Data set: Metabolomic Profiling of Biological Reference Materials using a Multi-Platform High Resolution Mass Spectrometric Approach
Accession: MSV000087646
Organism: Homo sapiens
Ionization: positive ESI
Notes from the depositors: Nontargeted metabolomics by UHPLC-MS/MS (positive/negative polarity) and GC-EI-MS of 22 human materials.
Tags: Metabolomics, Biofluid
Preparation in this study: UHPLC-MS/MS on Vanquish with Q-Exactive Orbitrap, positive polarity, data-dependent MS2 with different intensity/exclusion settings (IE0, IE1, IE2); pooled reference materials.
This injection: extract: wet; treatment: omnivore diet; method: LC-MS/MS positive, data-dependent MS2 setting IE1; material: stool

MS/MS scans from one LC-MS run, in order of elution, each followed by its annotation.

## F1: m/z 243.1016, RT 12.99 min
mz=105.0695 ab=61 id=C8H9+
mz=107.0491 ab=600 id=C7H7O+ hydroxybenzyl
mz=123.0440 ab=867 id=C7H7O2+
mz=133.0648 ab=999 id=C9H9O+
mz=149.0598 ab=66 id=C9H9O2+ (piece *C1COc2cc(O)ccc2C1)
mz=243.1012 ab=279 id=precursor
Assignment: Level 2: Equol | C15H14O3 | [M+H]+ | Oc1ccc(C2COc3cc(O)ccc3C2)cc1

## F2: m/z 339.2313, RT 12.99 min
mz=95.0856 ab=44 id=C7H11+
mz=165.0908 ab=66 id=C10H13O2+
mz=195.1167 ab=63 id=C15H15+
mz=196.1331 ab=42
mz=213.1276 ab=82 id=C15H17O+
mz=231.1378 ab=141 id=C15H19O2+
mz=239.1427 ab=152 id=C17H19O+
mz=253.1580 ab=45 id=C18H21O+
mz=257.1532 ab=718 id=C17H21O2+
mz=271.1674 ab=100
mz=277.1938 ab=88
mz=283.1687 ab=148 id=C19H23O2+
mz=293.1256 ab=45
mz=303.2094 ab=72
mz=311.1348 ab=72
mz=321.1208 ab=93
mz=321.2207 ab=426 id=C23H29O+
mz=339.2312 ab=999 id=precursor
Assignment: Ion formula probably C23H31O2+. Estimated probability 0.81.

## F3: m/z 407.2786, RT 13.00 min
mz=81.0702 ab=55 id=C6H9+
mz=105.0700 ab=52 id=C8H9+
mz=131.1181 ab=54
mz=159.1172 ab=103 id=C12H15+
mz=171.1174 ab=57 id=C13H15+
mz=175.1118 ab=105 id=C12H15O+
mz=193.1234 ab=59
mz=211.1471 ab=67 id=C16H19+
mz=245.1528 ab=53 id=C16H21O2+
mz=291.2005 ab=50
mz=304.8636 ab=48
mz=335.2375 ab=132 id=C24H31O+
mz=343.2636 ab=54 id=C23H35O2+
mz=347.2189 ab=286
mz=353.2466 ab=961 id=C24H33O2+
mz=371.2579 ab=838 id=C24H35O3+
mz=371.3002 ab=72
mz=389.2690 ab=999 id=C24H37O4+
Assignment: The ion is C24H39O5+. Class: Steroids and steroid derivatives. Estimated probability 1.00.

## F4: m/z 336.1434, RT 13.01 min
mz=138.0914 ab=342 id=C8H12NO+
mz=158.1176 ab=100 id=C8H16NO2+
mz=164.0704 ab=794 id=C9H10NO2+
mz=208.0967 ab=999 id=C11H14NO3+
mz=276.1222 ab=99 id=C15H18NO4+
Assignment: The ion is C17H22NO6+. Estimated probability 0.94.

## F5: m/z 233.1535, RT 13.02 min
mz=67.0545 ab=90 id=C5H7+
mz=81.0334 ab=330 id=C5H5O+
mz=81.0699 ab=76 id=C6H9+
mz=83.0489 ab=81 id=C5H7O+
mz=91.0542 ab=71 id=C7H7+
mz=93.0700 ab=81 id=C7H9+
mz=105.0699 ab=79 id=C8H9+
mz=107.0492 ab=69 id=C7H7O+
mz=119.0856 ab=77 id=C9H11+
mz=121.0649 ab=60 id=C8H9O+
mz=135.0800 ab=69 id=C9H11O+
mz=145.1013 ab=64 id=C11H13+
mz=159.1165 ab=71 id=C12H15+
mz=173.1324 ab=62 id=C13H17+
mz=187.1479 ab=62 id=C14H19+
mz=205.1593 ab=65 id=C14H21O+
mz=215.1425 ab=66 id=C15H19O+
mz=233.1531 ab=999 id=precursor
Assignment: The ion is C15H21O2+. Estimated probability 1.00.

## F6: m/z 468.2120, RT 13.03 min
mz=52.0233 ab=48
mz=271.1076 ab=29 id=C15H15N2O3+
mz=287.1383 ab=132 id=C16H19N2O3+
mz=288.1475 ab=18
mz=299.1384 ab=90 id=C17H19N2O3+
mz=331.1285 ab=50 id=C17H19N2O5+
mz=343.1297 ab=93 id=C18H19N2O5+
mz=390.1817 ab=64 id=C23H24N3O3+
mz=408.1919 ab=279 id=C23H26N3O4+
mz=450.2031 ab=74 id=C25H28N3O5+
mz=468.2125 ab=999 id=precursor
Assignment: Ion C25H30N3O6+, likely [M+H]+ of C25H29N3O6; structure open. Estimated probability 0.97.
Structure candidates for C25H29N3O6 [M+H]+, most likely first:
  CCC1=C(C)C(=Cc2[nH]c(C=C3NC(=O)C(C)=C3CCC(=O)O)c(CCC(=O)O)c2C)NC1=O (in silico) (0.10)
  CCC1=C(C)C(=O)NC1=Cc1[nH]c(C=C2NC(=O)C(C)=C2CCC(=O)O)c(CCC(=O)O)c1C (in silico) (0.03)
  something else (0.87)

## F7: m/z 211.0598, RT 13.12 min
mz=105.0697 ab=41 id=C8H9+
mz=107.0854 ab=56
mz=137.0960 ab=66
mz=147.1168 ab=86
mz=149.0594 ab=42 id=C9H9O2+
mz=165.0546 ab=999 id=C9H9O3+
mz=165.1272 ab=179
mz=193.0494 ab=201 id=C10H9O4+
mz=193.1221 ab=72
mz=211.0598 ab=135 id=precursor
Assignment: The ion is C10H11O5+. Estimated probability 1.00.

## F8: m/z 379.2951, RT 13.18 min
mz=67.0543 ab=46 id=C5H7+
mz=70.0652 ab=49 id=C4H8N+
mz=72.0808 ab=283 id=C4H10N+
mz=81.0699 ab=91 id=C6H9+
mz=95.0855 ab=62 id=C7H11+
mz=109.1014 ab=83 id=C8H13+
mz=203.1064 ab=50 id=C13H15O2+
mz=227.1792 ab=68
mz=245.1909 ab=125 id=C17H25O+
mz=255.1748 ab=58
mz=273.1851 ab=116
mz=290.2112 ab=107 id=C18H28NO2+
mz=344.2579 ab=405 id=C22H34NO2+
mz=361.2366 ab=210
mz=361.2847 ab=999 id=C22H37N2O2+
mz=362.2680 ab=95 id=C22H36NO3+
mz=379.2958 ab=992 id=precursor
Assignment: Ion C22H39N2O3+, likely [M+H]+ of C22H38N2O3; structure open. Estimated probability 0.87.

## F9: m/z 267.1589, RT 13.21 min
mz=81.0699 ab=84 id=C6H9+
mz=95.0855 ab=82 id=C7H11+
mz=121.1013 ab=111 id=C9H13+
mz=133.1011 ab=108 id=C10H13+
mz=137.0596 ab=77 id=C8H9O2+
mz=137.0962 ab=206 id=C9H13O+
mz=151.1117 ab=125 id=C10H15O+
mz=165.0549 ab=81 id=C9H9O3+
mz=203.1799 ab=73
mz=205.1222 ab=187 id=C13H17O2+
mz=207.1018 ab=312 id=C12H15O3+
mz=211.0601 ab=117
mz=213.1641 ab=68
mz=223.1329 ab=319 id=C13H19O3+
mz=225.1118 ab=999 id=C12H17O4+
mz=231.1743 ab=113
mz=249.1119 ab=702
mz=249.1843 ab=448
Assignment: The ion is C15H23O4+. Estimated probability 0.99.

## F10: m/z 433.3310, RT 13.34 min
mz=57.0701 ab=353 id=C4H9+
mz=71.0856 ab=526 id=C5H11+
mz=81.0700 ab=148 id=C6H9+
mz=85.1011 ab=456 id=C6H13+
mz=98.9839 ab=194
mz=109.1011 ab=214 id=C8H13+
mz=121.1012 ab=143 id=C9H13+
mz=133.1007 ab=208 id=C10H13+
mz=149.0230 ab=333 id=C8H5O3+
mz=159.1172 ab=184 id=C12H15+
mz=213.1642 ab=143 id=C16H21+
mz=253.1953 ab=235
mz=271.2060 ab=210 id=C19H27O+
mz=371.2183 ab=165
mz=379.3017 ab=516
mz=397.3107 ab=999 id=C27H41O2+
mz=415.3227 ab=964
mz=433.3328 ab=364 id=precursor
Assignment: The ion is C27H45O4+. Estimated probability 1.00.

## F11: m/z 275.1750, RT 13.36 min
mz=122.0963 ab=306 id=C8H12N+
mz=150.0913 ab=999 id=C9H12NO+
mz=275.1730 ab=43 id=precursor
Assignment: The ion is C16H23N2O2+. Estimated probability 0.99.

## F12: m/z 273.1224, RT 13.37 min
mz=67.0544 ab=85 id=C5H7+
mz=136.0757 ab=195 id=C8H10NO+
mz=138.0549 ab=625 id=C7H8NO2+
mz=145.1012 ab=41 id=C11H13+
mz=148.0756 ab=47 id=C9H10NO+
mz=150.0912 ab=183 id=C9H12NO+
mz=159.1165 ab=57 id=C12H15+
mz=200.0710 ab=55 id=C12H10NO2+
mz=227.1177 ab=285 id=C14H15N2O+
mz=228.1028 ab=155 id=C14H14NO2+
mz=228.1238 ab=44
mz=255.1134 ab=127 id=C15H15N2O2+
mz=255.1734 ab=100
mz=255.2099 ab=88
mz=256.0965 ab=999 id=C15H14NO3+
mz=273.1233 ab=440 id=precursor
Assignment: Ion C15H17N2O3+, likely [M+H]+ of C15H16N2O3; structure open. Estimated probability 0.84.

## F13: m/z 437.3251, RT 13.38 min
mz=95.0855 ab=367 id=C7H11+
mz=113.0961 ab=273 id=C7H13O+
mz=175.1481 ab=87 id=C13H19+
mz=203.1429 ab=118 id=C14H19O+
mz=204.1740 ab=113
mz=213.1635 ab=235 id=C16H21+
mz=231.1738 ab=227 id=C16H23O+
mz=239.1791 ab=84 id=C18H23+
mz=241.1941 ab=122
mz=257.1903 ab=97
mz=267.2060 ab=184
mz=297.2195 ab=94
mz=339.2276 ab=90
mz=347.2726 ab=334 id=C26H35+
mz=365.2834 ab=999 id=C26H37O+
mz=383.2939 ab=945 id=C26H39O2+
mz=401.3047 ab=732 id=C26H41O3+
mz=419.3222 ab=128
Assignment: The ion is C26H45O5+. Estimated probability 1.00.

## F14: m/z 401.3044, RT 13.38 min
mz=95.0855 ab=216 id=C7H11+
mz=105.0700 ab=258 id=C8H9+
mz=113.0961 ab=89 id=C7H13O+
mz=119.0492 ab=573 id=C8H7O+
mz=129.0912 ab=92 id=C7H13O2+
mz=145.1011 ab=92 id=C11H13+
mz=213.1632 ab=113 id=C16H21+
mz=239.1797 ab=153 id=C18H23+
mz=251.1783 ab=135
mz=253.1941 ab=123 id=C19H25+
mz=257.1899 ab=90 id=C18H25O+
mz=283.2071 ab=99
mz=287.1997 ab=92 id=C19H27O2+
mz=347.2731 ab=369 id=C26H35+
mz=365.2832 ab=668 id=C26H37O+
mz=383.1836 ab=143
mz=383.2939 ab=950 id=C26H39O2+
mz=401.3044 ab=999 id=precursor
Assignment: The ion is C26H41O3+. Estimated probability 1.00. Possibly an in-source product of F13.

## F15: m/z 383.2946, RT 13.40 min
mz=81.0698 ab=62 id=C6H9+
mz=95.0854 ab=154 id=C7H11+
mz=113.0962 ab=75 id=C7H13O+
mz=135.1168 ab=62 id=C10H15+
mz=147.1168 ab=66 id=C11H15+
mz=187.1482 ab=79 id=C14H19+
mz=213.1637 ab=70 id=C16H21+
mz=225.1637 ab=61 id=C17H21+
mz=239.1798 ab=145 id=C18H23+
mz=251.1789 ab=214 id=C19H23+
mz=253.1944 ab=65 id=C19H25+
mz=265.1949 ab=83 id=C20H25+
mz=269.1901 ab=75 id=C19H25O+
mz=283.2046 ab=85 id=C20H27O+
mz=305.2269 ab=83 id=C23H29+
mz=347.2726 ab=366 id=C26H35+
mz=365.2836 ab=692 id=C26H37O+
mz=383.2935 ab=999 id=precursor
Assignment: The ion is C26H39O2+. Class: Steroids and steroid derivatives. Estimated probability 0.99. Possibly an in-source product of F13.

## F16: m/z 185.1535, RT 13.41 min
mz=55.0546 ab=73 id=C4H7+
mz=57.0701 ab=610 id=C4H9+
mz=67.0543 ab=132 id=C5H7+
mz=69.0700 ab=225 id=C5H9+
mz=81.0698 ab=148 id=C6H9+
mz=83.0854 ab=182 id=C6H11+
mz=87.0440 ab=233 id=C4H7O2+
mz=93.0696 ab=163 id=C7H9+
mz=95.0856 ab=87 id=C7H11+
mz=97.0648 ab=89 id=C6H9O+
mz=107.0854 ab=135 id=C8H11+
mz=109.1011 ab=131 id=C8H13+
mz=120.9649 ab=115
mz=121.1013 ab=113 id=C9H13+
mz=127.1116 ab=106 id=C8H15O+
mz=149.1322 ab=198 id=C11H17+
mz=167.1430 ab=692 id=C11H19O+
mz=185.1535 ab=999 id=precursor
Assignment: Ion C11H21O2+, likely [M+H]+ of C11H20O2; structure open. Estimated probability 0.85.

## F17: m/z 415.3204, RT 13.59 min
mz=69.0700 ab=85 id=C5H9+
mz=81.0698 ab=106 id=C6H9+
mz=95.0855 ab=153 id=C7H11+
mz=109.1013 ab=229 id=C8H13+
mz=145.1012 ab=124 id=C11H13+
mz=159.1167 ab=99 id=C12H15+
mz=211.1477 ab=86 id=C16H19+
mz=225.1631 ab=86 id=C17H21+
mz=251.1798 ab=206
mz=253.1955 ab=192 id=C19H25+
mz=271.2047 ab=153 id=C19H27O+
mz=279.2094 ab=122
mz=297.2214 ab=173 id=C21H29O+
mz=323.2353 ab=93
mz=361.2879 ab=252 id=C27H37+
mz=379.2995 ab=681 id=C27H39O+
mz=397.3112 ab=632 id=C27H41O2+
mz=415.3228 ab=999 id=precursor
Assignment: The ion is C27H43O3+. Estimated probability 1.00.

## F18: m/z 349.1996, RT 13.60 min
mz=93.0697 ab=56 id=C7H9+
mz=95.0851 ab=64 id=C7H11+
mz=99.0805 ab=68 id=C6H11O+
mz=107.0856 ab=52 id=C8H11+
mz=109.1010 ab=69 id=C8H13+
mz=121.1009 ab=73 id=C9H13+
mz=145.1012 ab=55 id=C11H13+
mz=149.0960 ab=77 id=C10H13O+
mz=163.1116 ab=65 id=C11H15O+
mz=173.0962 ab=60 id=C12H13O+
mz=267.1739 ab=72 id=C19H23O+
mz=285.1841 ab=284 id=C19H25O2+
mz=295.1681 ab=53 id=C20H23O2+
mz=303.1944 ab=105 id=C19H27O3+
mz=313.1794 ab=223 id=C20H25O3+
mz=331.1893 ab=308 id=C20H27O4+
mz=331.2265 ab=83
mz=349.1989 ab=999 id=precursor
Assignment: The ion is C20H29O5+. Estimated probability 0.92.

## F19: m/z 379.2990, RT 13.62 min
mz=95.0853 ab=92 id=C7H11+
mz=109.1014 ab=93 id=C8H13+
mz=143.0855 ab=84 id=C11H11+
mz=145.1011 ab=198 id=C11H13+
mz=169.1013 ab=129 id=C13H13+
mz=171.1168 ab=220 id=C13H15+
mz=197.1327 ab=103 id=C15H17+
mz=225.1639 ab=163 id=C17H21+
mz=251.1787 ab=97 id=C19H23+
mz=253.1951 ab=102 id=C19H25+
mz=279.2100 ab=67 id=C21H27+
mz=297.2211 ab=443 id=C21H29O+
mz=307.1544 ab=179
mz=311.2361 ab=94 id=C22H31O+
mz=323.2368 ab=127 id=C23H31O+
mz=361.2002 ab=65
mz=361.2859 ab=87
mz=379.2992 ab=999 id=precursor
Assignment: The ion is C27H39O+. Estimated probability 1.00. Co-elutes with F17, which gives this ion as a fragment: possibly formed in the source.

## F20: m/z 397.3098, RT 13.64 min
mz=81.0699 ab=111 id=C6H9+
mz=95.0857 ab=97 id=C7H11+
mz=107.0859 ab=75 id=C8H11+
mz=109.1012 ab=243 id=C8H13+
mz=121.1014 ab=59 id=C9H13+
mz=145.1017 ab=68 id=C11H13+
mz=184.0735 ab=151
mz=197.1328 ab=56 id=C15H17+
mz=213.1636 ab=130 id=C16H21+
mz=235.1684 ab=93 id=C15H23O2+
mz=251.1805 ab=73
mz=253.1940 ab=148 id=C19H25+
mz=269.1909 ab=76 id=C19H25O+
mz=271.2072 ab=64
mz=279.2115 ab=65 id=C21H27+
mz=361.2887 ab=201 id=C27H37+
mz=379.3002 ab=535 id=C27H39O+
mz=397.3113 ab=999 id=precursor
Assignment: The ion is C27H41O2+. Estimated probability 1.00. Possibly an in-source product of F17.

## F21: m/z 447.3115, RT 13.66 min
mz=92.0806 ab=103
mz=93.0700 ab=59 id=C7H9+
mz=95.0853 ab=87 id=C7H11+
mz=109.1010 ab=54 id=C8H13+
mz=119.0856 ab=41 id=C9H11+
mz=145.1010 ab=42 id=C11H13+
mz=184.0732 ab=170 id=C9H12O4+•
mz=227.1791 ab=51 id=C17H23+
mz=253.1946 ab=64 id=C19H25+
mz=255.2103 ab=54 id=C19H27+
mz=269.1893 ab=61 id=C19H25O+
mz=271.2072 ab=43
mz=273.1856 ab=62 id=C18H25O2+
mz=281.2254 ab=54 id=C21H29+
mz=287.2010 ab=59 id=C19H27O2+
mz=383.2945 ab=52 id=C26H39O2+
mz=411.2895 ab=143 id=C27H39O3+
mz=429.3002 ab=999 id=C27H41O4+
Assignment: The ion is C27H43O5+. Estimated probability 0.99.

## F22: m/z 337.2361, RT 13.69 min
mz=81.0699 ab=512 id=C6H9+
mz=93.0698 ab=401 id=C7H9+
mz=95.0854 ab=596 id=C7H11+
mz=107.0858 ab=384 id=C8H11+
mz=109.1013 ab=450 id=C8H13+
mz=119.0857 ab=290 id=C9H11+
mz=121.1012 ab=449 id=C9H13+
mz=123.1172 ab=334 id=C9H15+
mz=133.1011 ab=309 id=C10H13+
mz=135.1170 ab=372 id=C10H15+
mz=147.1170 ab=356 id=C11H15+
mz=149.1327 ab=270 id=C11H17+
mz=159.1169 ab=279 id=C12H15+
mz=163.1112 ab=356 id=C11H15O+
mz=221.1530 ab=290 id=C14H21O2+
mz=227.1437 ab=285
mz=301.2162 ab=999 id=C20H29O2+
mz=319.2340 ab=451
Assignment: The ion is C20H33O4+. Estimated probability 0.95.

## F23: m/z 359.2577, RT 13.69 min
mz=81.0699 ab=78 id=C6H9+
mz=92.0798 ab=60
mz=95.0855 ab=107 id=C7H11+
mz=195.1170 ab=70 id=C15H15+
mz=197.1327 ab=67 id=C15H17+
mz=215.1430 ab=102 id=C15H19O+
mz=223.1478 ab=63
mz=229.1583 ab=59 id=C16H21O+
mz=241.1589 ab=141 id=C17H21O+
mz=263.1787 ab=204 id=C20H23+
mz=281.1901 ab=90 id=C20H25O+
mz=288.1229 ab=84
mz=299.2011 ab=102 id=C20H27O2+
mz=305.2266 ab=257 id=C23H29+
mz=323.2369 ab=539 id=C23H31O+
mz=341.2098 ab=84
mz=341.2467 ab=999 id=C23H33O2+
mz=359.2585 ab=419 id=precursor
Assignment: The ion is C23H35O3+. Estimated probability 1.00.

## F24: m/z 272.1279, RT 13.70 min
mz=98.0600 ab=40 id=C5H8NO+
mz=104.0704 ab=41 id=C4H10NO2+
mz=135.0441 ab=170 id=C8H7O2+
mz=175.0156 ab=40
mz=201.0545 ab=659 id=C12H9O3+
mz=226.2534 ab=69
mz=254.2110 ab=62
mz=254.2843 ab=82
mz=272.1278 ab=999 id=precursor
Assignment: The ion is C16H18NO3+. Class: Benzodioxoles. Estimated probability 1.00.

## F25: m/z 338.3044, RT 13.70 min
mz=60.0447 ab=999 id=C2H6NO+
mz=261.2205 ab=90 id=C18H29O+
mz=278.2481 ab=69 id=C18H32NO+
mz=296.2590 ab=278 id=C18H34NO2+
mz=320.2596 ab=41
mz=320.2957 ab=47 id=C21H38NO+
mz=338.3055 ab=53 id=precursor
Assignment: Ion formula probably C21H40NO2+. Estimated probability 0.68.

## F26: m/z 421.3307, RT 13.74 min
mz=57.0700 ab=93 id=C4H9+
mz=81.0700 ab=115 id=C6H9+
mz=95.0854 ab=183 id=C7H11+
mz=109.1016 ab=127 id=C8H13+
mz=129.0911 ab=183 id=C7H13O2+
mz=149.0960 ab=124 id=C10H13O+
mz=155.0107 ab=328
mz=159.1166 ab=114 id=C12H15+
mz=184.0734 ab=207 id=C9H12O4+•
mz=201.1626 ab=95
mz=213.1644 ab=122 id=C16H21+
mz=253.1955 ab=107
mz=278.1854 ab=108
mz=349.2881 ab=280 id=C26H37+
mz=367.2990 ab=320 id=C26H39O+
mz=385.2367 ab=100
mz=385.3087 ab=999 id=C26H41O2+
mz=403.3192 ab=211 id=C26H43O3+
Assignment: The ion is C26H45O4+. Estimated probability 0.99.

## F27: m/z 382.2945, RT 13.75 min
mz=81.0699 ab=272 id=C6H9+
mz=93.0700 ab=219 id=C7H9+
mz=95.0856 ab=294 id=C7H11+
mz=105.0698 ab=147 id=C8H9+
mz=119.0852 ab=204 id=C9H11+
mz=121.1016 ab=252 id=C9H13+
mz=131.0857 ab=150 id=C10H11+
mz=133.1012 ab=307 id=C10H13+
mz=135.1167 ab=233 id=C10H15+
mz=145.1010 ab=202 id=C11H13+
mz=159.1167 ab=329 id=C12H15+
mz=161.1325 ab=155 id=C12H17+
mz=187.1480 ab=623 id=C14H19+
mz=189.1272 ab=214 id=C13H17O+
mz=207.1379 ab=466 id=C13H19O2+
mz=227.1790 ab=216
mz=283.2057 ab=232 id=C20H27O+
mz=301.2158 ab=999 id=C20H29O2+
Assignment: Ion formula probably C22H40NO4+. Estimated probability 0.80.

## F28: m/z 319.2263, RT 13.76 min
mz=81.0700 ab=94 id=C6H9+
mz=93.0699 ab=84 id=C7H9+
mz=95.0855 ab=142 id=C7H11+
mz=107.0855 ab=133 id=C8H11+
mz=121.1011 ab=77 id=C9H13+
mz=133.1012 ab=80 id=C10H13+
mz=135.1168 ab=94 id=C10H15+
mz=137.0597 ab=152 id=C8H9O2+
mz=145.1010 ab=107 id=C11H13+
mz=163.1116 ab=166 id=C11H15O+
mz=175.1111 ab=88 id=C12H15O+
mz=187.1479 ab=76 id=C14H19+
mz=219.1381 ab=81 id=C14H19O2+
mz=255.2108 ab=96 id=C19H27+
mz=273.2211 ab=115 id=C19H29O+
mz=283.2053 ab=245 id=C20H27O+
mz=301.2158 ab=999 id=C20H29O2+
mz=319.2264 ab=244 id=precursor
Assignment: The ion is C20H31O3+. Estimated probability 1.00.

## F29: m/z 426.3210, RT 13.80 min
mz=60.0810 ab=83 id=C3H10N+
mz=85.0283 ab=504 id=C4H5O2+
mz=101.0599 ab=44 id=C5H9O2+
mz=184.0731 ab=193 id=C9H12O4+•
mz=308.2578 ab=112 id=C19H34NO2+
mz=337.2537 ab=62
mz=355.2182 ab=44
mz=355.2627 ab=999 id=C24H35O2+
mz=373.2732 ab=373 id=C24H37O3+
Assignment: Fragments are those of a acylcarnitine. Mass fits CAR 17:2;O, C24H43NO5, as [M+H]+. Only the carbons, unsaturation and extra oxygens of the chain are known.
